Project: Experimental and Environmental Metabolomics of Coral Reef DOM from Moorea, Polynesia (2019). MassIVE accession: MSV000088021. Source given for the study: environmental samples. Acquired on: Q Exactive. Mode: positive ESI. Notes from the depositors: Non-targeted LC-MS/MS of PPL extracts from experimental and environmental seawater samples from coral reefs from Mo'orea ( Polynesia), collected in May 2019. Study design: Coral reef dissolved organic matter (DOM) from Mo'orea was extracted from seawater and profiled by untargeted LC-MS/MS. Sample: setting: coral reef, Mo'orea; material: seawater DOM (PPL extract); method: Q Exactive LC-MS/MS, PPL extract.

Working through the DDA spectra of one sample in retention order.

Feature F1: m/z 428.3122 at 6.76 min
100.0393:24[C4H6NO2+] 170.1540:67[C10H20NO+] 182.1176:79[C10H16NO2+] 198.1488:100[C11H20NO2+] 210.1489:19[C12H20NO2+] 214.1438:24[C11H20NO3+] 231.1704:24[C11H23N2O3+] 309.1810:30 396.2859:37[C21H38N3O4+ loss of CH4O] 428.3123:43[C22H42N3O5+ (precursor)]
-> C22H42N3O5+; most likely C22H41N3O5 as [M+H]+. No structure assigned.

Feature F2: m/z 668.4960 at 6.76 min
100.1121:23[C6H14N+] 170.1540:25[C10H20NO+] 182.1540:22[C11H20NO+] 198.1489:48[C11H20NO2+] 209.1650:23[C12H21N2O+] 210.1490:100[C12H20NO2+] 228.1596:20[C12H22NO3+] 337.2122:20[C18H29N2O4+] 650.4854:21[C35H64N5O6+ loss of H2O] 668.4961:70[C35H66N5O7+ (precursor)]
-> C35H66N5O7+; most likely C35H65N5O7 as [M+H]+. No structure assigned. Likely class: Fatty Acyls.

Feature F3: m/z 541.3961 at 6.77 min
86.0602:33[C4H8NO+] 100.1122:25[C6H14N+] 101.0598:45[C5H9O2+] 170.1541:41[C10H20NO+] 178.0862:44[C10H12NO2+] 198.1490:85[C11H20NO2+] 210.1491:84[C12H20NO2+] 314.2804:35[C17H36N3O2+] 344.2544:43[C17H34N3O4+] 541.3961:100[C28H53N4O6+ (precursor)]
-> C28H53N4O6+; most likely C28H52N4O6 as [M+H]+. No structure assigned.

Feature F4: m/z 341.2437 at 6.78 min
96.0808:24[C6H10N+] 114.0915:51[C6H12NO+] 129.0911:23[C7H13O2+] 168.1385:54[C10H18NO+] 196.1333:100[C11H18NO2+] 206.1177:22 224.1284:34[C12H18NO3+] 228.1598:13[C12H22NO3+] 256.1546:34[C13H22NO4+ loss of C5H11N] 341.2447:39[C18H33N2O4+ (precursor)]
-> C18H33N2O4+; most likely C18H32N2O4 as [M+H]+. No structure assigned.

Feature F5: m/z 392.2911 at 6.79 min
96.0444:13[C5H6NO+] 170.1541:35[C10H20NO+] 178.1227:100[C11H16NO+] 195.1493:25[C11H19N2O+] 198.1490:50[C11H20NO2+] 305.1863:25[C17H25N2O3+ loss of C5H13N] 357.1686:10 374.2789:10 375.1818:13 392.2892:54[C22H38N3O3+ (precursor)]
-> Tentative composition C22H38N3O3+.

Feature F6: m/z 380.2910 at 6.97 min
96.0444:47[C5H6NO+] 166.1227:100[C10H16NO+] 170.1540:51[C10H20NO+] 183.1493:30[C10H19N2O+] 198.1489:84[C11H20NO2+] 293.1861:39[C16H25N2O3+ loss of C5H13N] 327.1609:13 345.1698:35 363.1809:35 380.2909:56[C21H38N3O3+ (precursor)]
-> Composition C21H38N3O3+; not identified further.

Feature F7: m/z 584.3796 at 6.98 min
88.0394:15[C3H6NO2+] 109.0650:10[C7H9O+] 123.0806:10[C8H11O+] 201.1271:10[C14H17O+] 466.3173:10[C26H44NO6+] 512.3380:16[C31H46NO5+ loss of H8O4] 530.3483:27[C31H48NO6+ loss of 3 H2O] 548.3588:34[C31H50NO7+ loss of 2 H2O] 566.3693:100[C31H52NO8+ loss of H2O] 584.3834:31[C31H54NO9+ (precursor)]
-> C31H54NO9+; most likely C31H53NO9 as [M+H]+. No structure assigned.

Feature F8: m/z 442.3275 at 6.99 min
114.0550:20[C5H8NO2+] 170.1540:62[C10H20NO+] 196.1333:75[C11H18NO2+] 198.1490:100[C11H20NO2+] 210.1490:23[C12H20NO2+] 228.1597:21[C12H22NO3+] 245.1861:22[C12H25N2O3+] 323.1968:28 410.3018:29[C22H40N3O4+ loss of CH4O] 442.3301:46[C23H44N3O5+ (precursor)]
-> C23H44N3O5+; most likely C23H43N3O5 as [M+H]+. No structure assigned. Likely class: Fatty Acyls.
